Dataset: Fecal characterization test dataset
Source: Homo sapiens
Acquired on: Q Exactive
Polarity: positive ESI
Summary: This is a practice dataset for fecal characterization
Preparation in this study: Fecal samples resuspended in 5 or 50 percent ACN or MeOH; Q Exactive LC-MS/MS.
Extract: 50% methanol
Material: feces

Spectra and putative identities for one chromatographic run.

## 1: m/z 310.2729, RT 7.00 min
292.2631 | 999 <C19H34NO+ (loss of H2O)>
110.0600 | 136 <C6H8NO+>
264.2684 | 119 <C18H34N+ (loss of CH2O2)>
293.2661 | 104
310.2737 | 58 <C19H36NO2+ (precursor)>
95.0856 | 56 <C7H11+>
81.0701 | 50 <C6H9+>
Interpretation: Ion formula C19H36NO2+; adduct and structure open.

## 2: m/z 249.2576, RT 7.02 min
95.0856 | 999 <C7H11+>
81.0700 | 619 <C6H9+>
109.1012 | 429 <C8H13+>
67.0546 | 406 <C5H7+>
97.1011 | 208 <C7H13+>
83.0858 | 175 <C6H11+>
123.1166 | 163 <C9H15+>
69.0704 | 162 <C5H9+>
249.2573 | 90 <C18H33+ (precursor)>
55.0547 | 80 <C4H7+>
111.1168 | 41 <C8H15+>
Interpretation: Ion formula C18H33+; adduct and structure open.

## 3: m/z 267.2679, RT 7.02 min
95.0855 | 999 <C7H11+>
81.0701 | 711 <C6H9+>
109.1011 | 628 <C8H13+>
97.1013 | 485 <C7H13+>
83.0857 | 418 <C6H11+>
69.0701 | 391 <C5H9+>
67.0545 | 362 <C5H7+>
267.2684 | 236 <C18H35O+ (precursor)>
57.0703 | 222 <C4H9+>
55.0547 | 210 <C4H7+>
99.0805 | 178 <C6H11O+>
220.9055 | 145
71.0859 | 94 <C5H11+>
111.1168 | 94 <C8H15+>
123.1167 | 72 <C9H15+>
85.0652 | 65 <C5H9O+>
85.1010 | 57 <C6H13+>
137.1327 | 54 <C10H17+>
264.1414 | 43
107.0856 | 43 <C8H11+>
212.9379 | 42
Interpretation: Ion formula C18H35O+; adduct and structure open. Likely class: Fatty Acyls.

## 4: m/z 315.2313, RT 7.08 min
75.0443 | 999 <C3H7O2+>
57.0340 | 823 <C3H5O+>
315.2307 | 720 <C21H31O2+ (precursor)>
297.2568 | 624
69.0701 | 470 <C5H9+>
203.1792 | 379 <C15H23+>
187.1485 | 374 <C14H19+>
95.0855 | 316 <C7H11+>
97.1010 | 293 <C7H13+>
109.1013 | 286 <C8H13+>
173.1323 | 255 <C13H17+>
243.2101 | 235 <C18H27+ (loss of C3H4O2)>
107.0855 | 234 <C8H11+>
81.0703 | 230 <C6H9+>
131.0858 | 210 <C10H11+>
159.1172 | 203 <C12H15+>
83.0856 | 198 <C6H11+>
57.0702 | 125 <C4H9+>
121.1015 | 120 <C9H13+>
147.1163 | 114 <C11H15+>
133.1013 | 99 <C10H13+>
55.0545 | 98 <C4H7+>
71.0859 | 93 <C5H11+>
149.1328 | 89 <C11H17+>
117.0698 | 88 <C9H9+>
123.1173 | 86 <C9H15+>
119.0857 | 81 <C9H11+>
67.0546 | 76 <C5H7+>
Interpretation: Ion formula C21H31O2+; adduct and structure open.

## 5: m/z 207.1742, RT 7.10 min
149.1325 | 999 <C11H17+ (loss of C3H6O)>
189.1637 | 470 <C14H21+ (loss of H2O)>
207.1745 | 368 <C14H23O+ (precursor)>
95.0855 | 270 <C7H11+>
147.1168 | 232 <C11H15+ (loss of C3H8O)>
119.0855 | 215 <C9H11+ (loss of C5H12O)>
105.0699 | 196 <C8H9+>
93.0699 | 193 <C7H9+>
133.1012 | 188 <C10H13+ (loss of C4H10O)>
107.0855 | 188 <C8H11+>
81.0700 | 185 <C6H9+>
115.9641 | 182
109.1012 | 136 <C8H13+ (loss of C6H10O)>
121.1011 | 132 <C9H13+ (loss of C5H10O)>
84.9597 | 104
161.1327 | 73 <C12H17+ (loss of C2H6O)>
150.1360 | 62
133.9743 | 57
135.1168 | 56 <C10H15+ (loss of C4H8O)>
123.1167 | 43 <C9H15+ (loss of C5H8O)>
69.0702 | 42 <C5H9+>
67.0545 | 40 <C5H7+>
111.0803 | 40 <C7H11O+ (loss of C7H12)>
Interpretation: Ion formula C14H23O+; adduct and structure open.
Structure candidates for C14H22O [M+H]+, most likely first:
alpha-Irone, CC(=O)C=CC1C(C)=CCC(C)C1(C)C: 0.10
none of these: 0.90

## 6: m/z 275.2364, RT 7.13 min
257.2261 | 999 <C19H29+ (loss of H2O)>
275.2365 | 537 <C19H31O+ (precursor)>
133.1012 | 377 <C10H13+>
95.0855 | 348 <C7H11+>
121.1012 | 298 <C9H13+>
119.0855 | 291 <C9H11+>
135.1169 | 273 <C10H15+>
147.1168 | 273 <C11H15+>
163.1479 | 270 <C12H19+>
107.0855 | 258 <C8H11+>
105.0699 | 247 <C8H9+>
93.0699 | 217 <C7H9+>
109.1010 | 217 <C8H13+>
161.1325 | 215 <C12H17+>
81.0700 | 207 <C6H9+>
173.1323 | 188 <C13H17+>
91.0542 | 170 <C7H7+>
159.1166 | 168 <C12H15+>
145.1013 | 166 <C11H13+>
149.1325 | 165 <C11H17+>
187.1482 | 155 <C14H19+ (loss of C5H12O)>
131.0857 | 154 <C10H11+>
67.0545 | 144 <C5H7+>
257.1902 | 141
203.1797 | 133 <C15H23+ (loss of C4H8O)>
69.0702 | 131 <C5H9+>
258.2292 | 127
83.0857 | 118 <C6H11+>
Interpretation: Ion formula C19H31O+; adduct and structure open.

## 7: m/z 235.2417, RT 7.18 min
95.0855 | 999 <C7H11+>
81.0700 | 915 <C6H9+>
109.1012 | 817 <C8H13+>
67.0545 | 606 <C5H7+>
123.1166 | 553 <C9H15+>
235.2416 | 374 <C17H31+ (precursor)>
69.0702 | 146 <C5H9+>
83.0856 | 137 <C6H11+>
137.1324 | 131 <C10H17+ (loss of C7H14)>
93.0699 | 93 <C7H9+>
97.1011 | 90 <C7H13+>
107.0855 | 88 <C8H11+>
57.0702 | 83 <C4H9+>
119.0855 | 83
55.0547 | 77 <C4H7+>
79.0542 | 62 <C6H7+>
121.1008 | 60 <C9H13+>
161.1328 | 59
111.1167 | 54 <C8H15+>
Interpretation: Ion formula C17H31+; adduct and structure open.
Structure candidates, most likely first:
heptadeca-8,10-dien-7-ol, CCCCCCC=CC=CC(O)CCCCCC as [M+H-H2O]+: 0.07
heptadeca-9,11-dien-8-ol, CCCCCC=CC=CC(O)CCCCCCC as [M+H-H2O]+: 0.07
heptadeca-7,9-dien-6-ol, CCCCCCCC=CC=CC(O)CCCCC as [M+H-H2O]+: 0.07
3Z,6Z,9Z-Heptadecatriene, CCC=CCC=CCC=CCCCCCCC as [M+H]+: 0.07
none of these: 0.72

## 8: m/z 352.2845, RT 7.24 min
90.0549 | 999 <C3H8NO2+>
62.0604 | 189 <C2H8NO+>
81.0699 | 106 <C6H9+>
95.0853 | 75 <C7H11+>
121.1009 | 74 <C9H13+>
352.2877 | 60 <C21H38NO3+ (precursor)>
67.0546 | 60 <C5H7+>
93.0699 | 58 <C7H9+>
133.1022 | 53
97.1014 | 47 <C7H13+>
78.0260 | 46
231.2820 | 44
104.8830 | 44
Interpretation: C21H37NO3, [M+H]+: FA 18:2 amide of alanine or an isomer (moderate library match). The chain is known only by its carbons and double bonds. Class: N-acyl amide.

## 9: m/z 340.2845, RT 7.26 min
340.2845 | 999 <C20H38NO3+ (precursor)>
298.2734 | 585 <C18H36NO2+ (loss of C2H2O)>
60.0448 | 373 <C2H6NO+>
95.0854 | 302 <C7H11+>
81.0701 | 290 <C6H9+>
280.2635 | 255 <C18H34NO+ (loss of C2H4O2)>
83.0856 | 249 <C6H11+>
97.1012 | 245 <C7H13+>
69.0702 | 234 <C5H9+>
109.1010 | 225 <C8H13+>
55.0546 | 123 <C4H7+>
67.0544 | 115 <C5H7+>
62.0603 | 114 <C2H8NO+>
142.1589 | 104 <C9H20N+>
123.1166 | 104 <C9H15+>
111.1166 | 99 <C8H15+>
322.2740 | 92 <C20H36NO2+ (loss of H2O)>
245.2258 | 91 <C18H29+ (loss of C2H9NO3)>
263.2361 | 91 <C18H31O+ (loss of C2H7NO2)>
57.0703 | 80 <C4H9+>
147.1158 | 59 <C11H15+>
121.1012 | 45 <C9H13+>
119.0856 | 40 <C9H11+>
149.1333 | 35 <C11H17+>
172.1332 | 34 <C9H18NO2+>
133.1009 | 32 <C10H13+>
93.0699 | 30 <C7H9+>
154.1222 | 30 <C9H16NO+>
Interpretation: Ion formula C20H38NO3+; adduct and structure open.

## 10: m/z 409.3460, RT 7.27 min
123.1168 | 999 <C9H15+>
95.0855 | 495 <C7H11+>
135.1166 | 453 <C10H15+>
81.0699 | 451 <C6H9+>
409.3478 | 397 <C29H45O+ (precursor)>
189.1635 | 365 <C14H21+>
121.1014 | 300 <C9H13+>
109.1011 | 292 <C8H13+>
119.0857 | 242 <C9H11+>
273.2202 | 237 <C19H29O+>
177.1641 | 233 <C13H21+>
107.0854 | 231 <C8H11+>
161.1327 | 226 <C12H17+>
149.1324 | 215 <C11H17+>
175.1482 | 210 <C13H19+>
133.1011 | 201 <C10H13+>
93.0697 | 196 <C7H9+>
139.1117 | 190
163.1479 | 181 <C12H19+>
159.1167 | 168 <C12H15+>
173.1324 | 149 <C13H17+>
187.1483 | 148 <C14H19+>
255.2113 | 136 <C19H27+>
219.1743 | 130
201.1636 | 128 <C15H21+>
147.1166 | 119 <C11H15+>
69.0701 | 117 <C5H9+>
215.1796 | 109 <C16H23+>
Interpretation: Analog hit: Protopanaxadiol | CC(C)=CCCC(C)(O)C1CCC2(C)C1C(O)CC1C3(C)CCC(O)C(C)(C)C3CCC12C | [M+H-2H2O]+ | delta -16.0313 | -CH4. Ion formula C29H45O+. The formula is firmer than the structure.

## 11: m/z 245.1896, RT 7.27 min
245.1896 | 999 <C17H25O+ (precursor)>
227.1794 | 779 <C17H23+ (loss of H2O)>
149.1325 | 619 <C11H17+ (loss of C6H8O)>
97.0648 | 524 <C6H9O+>
93.0699 | 509 <C7H9+>
133.1012 | 284 <C10H13+>
95.0855 | 234 <C7H11+>
161.1325 | 209 <C12H17+ (loss of C5H8O)>
107.0856 | 194 <C8H11+>
187.1480 | 164 <C14H19+ (loss of C3H6O)>
171.1171 | 154 <C13H15+ (loss of C4H10O)>
121.1011 | 143 <C9H13+>
147.1168 | 130 <C11H15+ (loss of C6H10O)>
119.0856 | 116 <C9H11+>
81.0700 | 105 <C6H9+>
157.1010 | 101 <C12H13+ (loss of C5H12O)>
159.1170 | 97 <C12H15+ (loss of C5H10O)>
91.0540 | 94 <C7H7+>
109.1012 | 88 <C8H13+>
105.0700 | 81 <C8H9+>
151.1121 | 78 <C10H15O+ (loss of C7H10)>
185.1319 | 76 <C14H17+ (loss of C3H8O)>
203.1792 | 75 <C15H23+ (loss of C2H2O)>
175.1479 | 68 <C13H19+ (loss of C4H6O)>
145.1014 | 66 <C11H13+>
135.1164 | 59 <C10H15+>
217.1949 | 58 <C16H25+ (loss of CO)>
163.1481 | 56 <C12H19+ (loss of C5H6O)>
Interpretation: Ion formula C17H25O+; adduct and structure open.

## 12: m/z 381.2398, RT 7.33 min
381.2402 | 999 <C23H34NaO3+ (precursor)>
95.0854 | 139 <C7H11+>
161.1326 | 137 <C12H17+>
81.0700 | 69 <C6H9+>
107.0855 | 67 <C8H11+>
147.1167 | 62 <C11H15+>
149.1328 | 62 <C11H17+>
135.1165 | 59 <C10H15+>
133.1016 | 57 <C10H13+>
109.1012 | 56 <C8H13+>
145.1018 | 54 <C11H13+>
105.0699 | 52 <C8H9+>
213.1635 | 51 <C16H21+>
119.0855 | 46 <C9H11+>
173.1311 | 45
227.1799 | 45 <C17H23+>
171.1172 | 41 <C13H15+>
Interpretation: Tentative composition C23H34NaO3+.

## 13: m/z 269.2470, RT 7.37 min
219.2106 | 999 <C16H27+ (loss of CH6O2)>
83.0855 | 929 <C6H11+>
69.0701 | 843 <C5H9+>
135.1166 | 813 <C10H15+>
97.1011 | 687 <C7H13+>
81.0700 | 682 <C6H9+>
95.0853 | 568 <C7H11+>
121.1012 | 528 <C9H13+>
237.2208 | 526 <C16H29O+ (loss of CH4O)>
149.1321 | 516
57.0703 | 470 <C4H9+>
109.1012 | 470 <C8H13+>
55.0547 | 357 <C4H7+>
97.0647 | 347 <C6H9O+>
93.0698 | 317 <C7H9+>
163.1484 | 316
71.0858 | 287 <C5H11+>
123.1163 | 278 <C9H15+>
107.0855 | 277 <C8H11+>
125.0959 | 264 <C8H13O+>
111.0802 | 234 <C7H11O+>
111.1166 | 228 <C8H15+>
67.0544 | 130 <C5H7+>
153.1270 | 96 <C10H17O+>
139.1119 | 92 <C9H15O+>
137.1324 | 85 <C10H17+>
85.1012 | 73 <C6H13+>
253.0638 | 59
Interpretation: Ion formula C17H33O2+; adduct and structure open. Likely class: Fatty Acyls.
Structure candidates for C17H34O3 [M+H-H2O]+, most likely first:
methyl 7-hydroxyhexadecanoate, CCCCCCCCCC(O)CCCCCC(=O)OC: 0.07
methyl 10-hydroxyhexadecanoate, CCCCCCC(O)CCCCCCCCC(=O)OC: 0.07
methyl 8-hydroxyhexadecanoate, CCCCCCCCC(O)CCCCCCC(=O)OC: 0.06
methyl 6-hydroxyhexadecanoate, CCCCCCCCCCC(O)CCCCC(=O)OC: 0.05
methyl 9-hydroxyhexadecanoate, CCCCCCCC(O)CCCCCCCC(=O)OC: 0.03
none of these: 0.72

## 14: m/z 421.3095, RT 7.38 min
165.0909 | 999 <C10H13O2+>
201.1635 | 248 <C15H21+>
205.1225 | 183 <C13H17O2+>
159.1171 | 161 <C12H15+>
95.0856 | 135 <C7H11+>
109.1010 | 125 <C8H13+>
81.0701 | 116 <C6H9+>
121.1009 | 105 <C9H13+>
107.0855 | 97 <C8H11+>
119.0855 | 87 <C9H11+>
135.1166 | 84 <C10H15+>
145.1010 | 83 <C11H13+>
147.1164 | 83 <C11H15+>
161.1324 | 79 <C12H17+>
203.1792 | 64 <C15H23+>
187.1476 | 64 <C14H19+>
215.1793 | 59 <C16H23+>
133.1011 | 58 <C10H13+>
123.1167 | 58 <C9H15+>
199.1480 | 56 <C15H19+>
177.0910 | 54 <C11H13O2+>
189.1636 | 54 <C14H21+>
93.0699 | 53 <C7H9+>
179.1064 | 51 <C11H15O2+>
149.1327 | 51 <C11H17+>
175.1478 | 50 <C13H19+>
69.0701 | 49 <C5H9+>
173.1320 | 48 <C13H17+>
Interpretation: Tentative composition C29H41O2+.

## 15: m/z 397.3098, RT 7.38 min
123.0441 | 999 <C7H7O2+>
397.3086 | 879 <C27H41O2+ (precursor)>
135.1165 | 448 <C10H15+>
133.1013 | 374 <C10H13+>
149.1328 | 273 <C11H17+>
81.0700 | 213 <C6H9+>
105.0699 | 196 <C8H9+>
107.0856 | 135 <C8H11+>
95.0854 | 123 <C7H11+>
121.1011 | 101 <C9H13+>
91.0542 | 92 <C7H7+>
79.0542 | 84 <C6H7+>
93.0696 | 82 <C7H9+>
67.0542 | 70 <C5H7+>
109.1008 | 69 <C8H13+>
178.8748 | 69
255.8195 | 58
241.1956 | 56 <C18H25+>
50.9704 | 42
Interpretation: Tentative composition C27H41O2+.

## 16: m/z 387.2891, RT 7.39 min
191.1063 | 999 <C12H15O2+>
175.1118 | 569 <C12H15O+>
151.0752 | 551 <C9H11O2+>
387.2881 | 442 <C25H39O3+ (precursor)>
205.1217 | 433 <C13H17O2+>
177.0914 | 372 <C11H13O2+>
189.1274 | 289 <C13H17O+>
372.1827 | 184
135.0807 | 106 <C9H11O+>
161.0958 | 80 <C11H13O+>
107.0855 | 74 <C8H11+>
369.2791 | 72 <C25H37O2+ (loss of H2O)>
81.9938 | 47
69.0701 | 46 <C5H9+>
121.1015 | 45 <C9H13+>
55.0547 | 42 <C4H7+>
Interpretation: Tentative composition C25H39O3+.

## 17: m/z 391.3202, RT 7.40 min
123.0439 | 999 <C7H7O2+>
163.0755 | 590 <C10H11O2+>
149.0597 | 437 <C9H9O2+>
69.0701 | 172 <C5H9+>
83.0857 | 155 <C6H11+>
137.0593 | 151 <C8H9O2+>
359.2573 | 136
373.3100 | 133 <C25H41O2+ (loss of H2O)>
55.0546 | 124 <C4H7+>
391.3225 | 107 <C25H43O3+ (precursor)>
97.1011 | 103 <C7H13+>
81.0700 | 56 <C6H9+>
Interpretation: Ion formula C25H43O3+; adduct and structure open. Likely class: Fatty Acyls.
Structure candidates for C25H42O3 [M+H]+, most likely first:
1-(3,5-dihydroxyphenyl)nonadecan-2-one, CCCCCCCCCCCCCCCCCC(=O)Cc1cc(O)cc(O)c1: 0.10
OCCCCCCCCCCC=CCCCCCCCc1cc(O)cc(O)c1 (in silico): 0.03
none of these: 0.87

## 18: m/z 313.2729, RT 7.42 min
97.1011 | 999 <C7H13+>
69.0702 | 985 <C5H9+>
83.0856 | 954 <C6H11+>
95.0854 | 885 <C7H11+>
81.0700 | 792 <C6H9+>
109.1013 | 535 <C8H13+>
149.1324 | 501 <C11H17+>
263.2366 | 494 <C18H31O+ (loss of CH6O2)>
67.0546 | 436 <C5H7+>
111.1170 | 405 <C8H15+>
121.1010 | 375 <C9H13+>
55.0546 | 350 <C4H7+>
245.2263 | 323 <C18H29+ (loss of CH8O3)>
163.1481 | 320 <C12H19+>
161.1324 | 317 <C12H17+>
123.1166 | 312 <C9H15+>
107.0855 | 310 <C8H11+>
93.0699 | 309 <C7H9+>
175.1478 | 287
147.1165 | 287 <C11H15+>
135.1168 | 284 <C10H15+>
133.1012 | 278 <C10H13+>
57.0704 | 233 <C4H9+>
97.0646 | 127 <C6H9O+>
189.1635 | 124
71.0856 | 120 <C5H11+>
119.0856 | 117 <C9H11+>
139.1115 | 116 <C9H15O+>
Interpretation: Ion formula C19H37O3+; adduct and structure open. Likely class: Fatty Acyls.

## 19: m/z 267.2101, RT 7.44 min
267.2104 | 999 <C20H27+ (precursor)>
183.1169 | 478 <C14H15+ (loss of C6H12)>
141.0695 | 256 <C11H9+>
197.1325 | 200 <C15H17+ (loss of C5H10)>
67.0545 | 137 <C5H7+>
95.0853 | 121 <C7H11+>
169.1008 | 118 <C13H13+ (loss of C7H14)>
129.0695 | 74 <C10H9+>
220.9060 | 70
117.0697 | 60 <C9H9+>
57.0704 | 56 <C4H9+>
225.1644 | 54 <C17H21+ (loss of C3H6)>
157.1012 | 48 <C12H13+>
155.0853 | 48 <C12H11+>
105.0699 | 47 <C8H9+>
143.0852 | 47 <C11H11+>
202.8950 | 45
69.0700 | 42 <C5H9+>
81.0697 | 39 <C6H9+>
131.0854 | 38 <C10H11+>
71.0857 | 36 <C5H11+>
83.0854 | 35 <C6H11+>
173.1312 | 34
85.1013 | 33 <C6H13+>
124.1225 | 33
151.0697 | 31
156.0910 | 26
Interpretation: Ion formula C20H27+; adduct and structure open.

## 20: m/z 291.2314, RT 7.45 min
291.2314 | 999 <C19H31O2+ (precursor)>
93.0699 | 819 <C7H9+>
135.1168 | 734 <C10H15+>
121.1011 | 710 <C9H13+>
107.0855 | 569 <C8H11+>
149.1325 | 491 <C11H17+>
79.0544 | 414 <C6H7+>
81.0700 | 406 <C6H9+>
95.0856 | 390 <C7H11+>
147.1166 | 241 <C11H15+>
109.1012 | 211 <C8H13+>
133.1013 | 209 <C10H13+>
67.0545 | 208 <C5H7+>
163.1480 | 155 <C12H19+>
259.2057 | 147 <C18H27O+ (loss of CH4O)>
119.0855 | 146 <C9H11+>
175.1482 | 142 <C13H19+>
69.0703 | 122 <C5H9+>
165.0913 | 121 <C10H13O2+>
105.0699 | 119 <C8H9+>
55.0547 | 114 <C4H7+>
83.0856 | 99 <C6H11+>
145.1012 | 97 <C11H13+>
241.1957 | 95 <C18H25+ (loss of CH6O2)>
161.1327 | 57 <C12H17+>
171.1168 | 56
185.1319 | 54
91.0542 | 52 <C7H7+>
Interpretation: Ion formula C19H31O2+; adduct and structure open.
